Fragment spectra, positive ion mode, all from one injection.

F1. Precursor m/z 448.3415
55.0544:73[C4H7+] 57.0337:52[C3H5O+] 60.0809:227[C3H10N+] 67.0542:155[C5H7+] 69.0699:78[C5H9+] 79.0541:110[C6H7+] 81.0698:142[C6H9+] 85.0283:999[C4H5O2+] 93.0698:106[C7H9+] 95.0854:125[C7H11+] 107.0854:55[C8H11+] 119.0855:58[C9H11+] 144.1019:59[C7H14NO2+] 448.3415:771[C27H46NO4+ precursor]
-> [M+H]+ of CAR 20:4, C27H45NO4; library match, given at the level the spectrum supports. tR 411 s.

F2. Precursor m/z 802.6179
81.0697:113[C6H9+] 95.0854:88[C7H11+] 107.0855:91[C8H11+] 109.1011:73[C8H13+] 119.0854:65[C9H11+] 121.1009:80[C9H13+] 133.1012:87[C10H13+] 135.1167:87[C10H15+] 147.1166:76[C11H15+] 161.1325:68[C12H17+] 339.2678:86[C24H35O+] 357.2783:999[C24H37O2+] 375.2880:127[C24H39O3+] 410.3254:87[C24H44NO4+]
-> Composition C48H84NO8+; not identified further. Another ion of the same compound would help confirm this. Estimated probability 0.98. tR 412 s.

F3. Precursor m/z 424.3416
55.0544:57[C4H7+] 57.0337:38 60.0809:149[C3H10N+] 67.0543:34 69.0699:75[C5H9+] 81.0698:39 83.0854:38 85.0283:999[C4H5O2+] 95.0854:34 144.1021:29 424.3413:557[C25H46NO4+ precursor]
-> Composition C25H46NO4+; not identified further. Estimated probability 1.00. tR 412 s.

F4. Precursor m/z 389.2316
67.0543:323[C5H7+] 81.0698:847[C6H9+] 93.0698:387[C7H9+] 95.0854:999[C7H11+] 105.0696:295[C8H9+] 107.0854:429[C8H11+] 109.1011:411[C8H13+] 121.1011:244[C9H13+] 123.1168:346[C9H15+] 151.1116:243[C10H15O+] 167.0701:848[C9H11O3+] 187.1479:271[C14H19+] 223.1687:339[C14H23O2+ (loss of C9H10O3)] 371.2185:213
-> Composition C23H33O5+; not identified further. Estimated probability 0.91. tR 414 s.

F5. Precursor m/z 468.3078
57.0701:45[C4H9+] 60.0809:150[C3H10N+] 71.0729:49 81.0698:36 86.0963:506[C5H12N+] 98.9839:37 104.1068:999[C5H14NO+] 124.9997:261[C2H6O4P+] 184.0732:924[C5H15NO4P+] 285.2417:26 397.3091:51[C20H46O5P+ (loss of C2HNO2)] 415.3195:62 450.2966:75[C22H45NO6P+ (loss of H2O)] 468.3073:342[C22H47NO7P+ precursor]
-> LPC 14:0, C22H46NO7P, [M+H]+; lysophosphatidylcholine by its class-specific fragments. tR 414 s.

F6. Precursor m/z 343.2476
55.0544:255[C4H7+] 67.0542:420[C5H7+] 69.0699:280[C5H9+] 79.0541:303[C6H7+] 81.0698:540[C6H9+] 93.0698:348[C7H9+] 95.0854:430[C7H11+] 97.1012:164 107.0853:268[C8H11+] 109.1011:245[C8H13+] 121.1011:298[C9H13+] 275.2003:413[C18H27O2+ (loss of CH8O3)] 293.2107:999[C18H29O3+ (loss of CH6O2)] 325.2367:268[C19H33O4+ (loss of H2O)]
-> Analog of methyl (2E,6E,10R)-10,11-dihydroxy-3,7,11-trimethyldodeca-2,6-dienoate (COC(=O)C=C(C)CCC=C(C)CCC(O)C(C)(C)O); mass difference +58.0419, +C3H6O. (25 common, 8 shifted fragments) Formula C19H34O5, [M+H]+. The formula is firmer than the structure. tR 414 s.

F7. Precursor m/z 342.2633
55.0544:501[C4H7+] 67.0543:280[C5H7+] 69.0699:615[C5H9+] 79.0542:310[C6H7+] 81.0697:340[C6H9+] 83.0855:382[C6H11+] 93.0698:251[C7H9+] 97.1011:658[C7H13+] 107.0854:824[C8H11+] 125.0961:648[C8H13O+] 203.1278:999[C10H19O4+ (loss of C9H17N)] 275.1996:522[C18H27O2+ (loss of CH9NO2)] 289.2162:232[C19H29O2+ (loss of 2 H2O + NH3)] 307.2252:281[C19H31O3+ (loss of H2O + NH3)]
-> Composition C19H36NO4+; not identified further. Estimated probability 0.98. tR 415 s.

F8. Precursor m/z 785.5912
67.0543:79[C5H7+] 81.0698:176[C6H9+] 93.0698:103[C7H9+] 95.0854:160[C7H11+] 105.0699:83[C8H9+] 107.0855:144[C8H11+] 109.1012:95[C8H13+] 121.1013:107[C9H13+] 133.1012:79[C10H13+] 135.1169:112[C10H15+] 161.1325:78[C12H17+] 215.1796:80[C16H23+] 339.2679:95[C24H35O+] 357.2782:999[C24H37O2+]
-> Composition C48H81O8+; not identified further. Estimated probability 1.00. tR 416 s.
Possible structures for C24H40O4 [2M+H]+ (probability): 0.30 Deoxycholic acid, CC(CCC(=O)O)C1CCC2C3CCC4CC(O)CCC4(C)C3CC(O)C12C; 0.04 ChenoDeoxyCholic acid, CC(CCC(=O)O)C1CCC2C3C(O)CC4CC(O)CCC4(C)C3CCC12C; 0.66 other

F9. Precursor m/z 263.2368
67.0543:588[C5H7+ (loss of C13H24O)] 69.0699:149[C5H9+ (loss of C13H22O)] 79.0542:161[C6H7+ (loss of C12H24O)] 81.0698:828[C6H9+ (loss of C12H22O)] 93.0698:232[C7H9+ (loss of C11H22O)] 95.0855:746[C7H11+ (loss of C11H20O)] 107.0855:163[C8H11+ (loss of C10H20O)] 109.1011:383[C8H13+ (loss of C10H18O)] 121.1012:221[C9H13+ (loss of C9H18O)] 123.1169:150[C9H15+ (loss of C9H16O)] 135.1167:160[C10H15+ (loss of C8H16O)] 149.1326:154[C11H17+ (loss of C7H14O)] 245.2261:330[C18H29+ (loss of H2O)] 263.2368:999[C18H31O+ precursor]
-> Composition C18H31O+; not identified further. Estimated probability 1.00. tR 417 s.

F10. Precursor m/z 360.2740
55.0544:169[C4H7+] 67.0542:355[C5H7+] 69.0698:160[C5H9+] 79.0540:194[C6H7+] 81.0698:530[C6H9+] 93.0699:297[C7H9+] 95.0856:375[C7H11+] 109.1011:293[C8H13+] 121.1010:208[C9H13+] 133.1011:155[C10H13+] 275.2000:389[C18H27O2+ (loss of CH11NO3)] 293.2106:999[C18H29O3+ (loss of CH9NO2)] 325.2364:624[C19H33O4+ (loss of H2O + NH3)] 343.2468:184[C19H35O5+ (loss of NH3)]
-> Composition C19H38NO5+; not identified further. Estimated probability 1.00. tR 418 s.

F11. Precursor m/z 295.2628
55.0544:785[C4H7+] 67.0542:874[C5H7+] 69.0699:881[C5H9+] 71.0855:366[C5H11+] 79.0541:436[C6H7+] 81.0698:999[C6H9+] 83.0854:589[C6H11+] 93.0698:543[C7H9+] 95.0854:690[C7H11+] 97.1012:468[C7H13+ (loss of C12H22O2)] 107.0854:392[C8H11+ (loss of C11H24O2)] 109.1011:479[C8H13+ (loss of C11H22O2)] 133.0648:353 277.2157:538
-> Composition C19H35O2+; not identified further. Estimated probability 1.00. tR 418 s.

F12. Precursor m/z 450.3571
55.0544:65[C4H7+] 57.0337:37 60.0809:171[C3H10N+] 67.0543:184[C5H7+] 69.0699:61[C5H9+] 79.0542:41[C6H7+] 81.0698:191[C6H9+] 83.0854:33 85.0283:999[C4H5O2+] 93.0697:40[C7H9+] 95.0854:177[C7H11+] 109.1011:64[C8H13+] 144.1018:34 450.3573:736[C27H48NO4+ precursor]
-> Level 3: CAR 20:3 | C27H47NO4 | [M+H]+. tR 420 s.

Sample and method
Organism: Mus musculus
MS platform: Q Exactive
Study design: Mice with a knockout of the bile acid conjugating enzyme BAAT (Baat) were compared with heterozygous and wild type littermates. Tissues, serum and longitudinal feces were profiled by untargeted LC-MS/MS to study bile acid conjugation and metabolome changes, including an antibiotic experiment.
Extract: 70% methanol
Material: feces
Genotype: heterozygous Baat knockout
Title: BAAT knockout mouse metabolome
Accession: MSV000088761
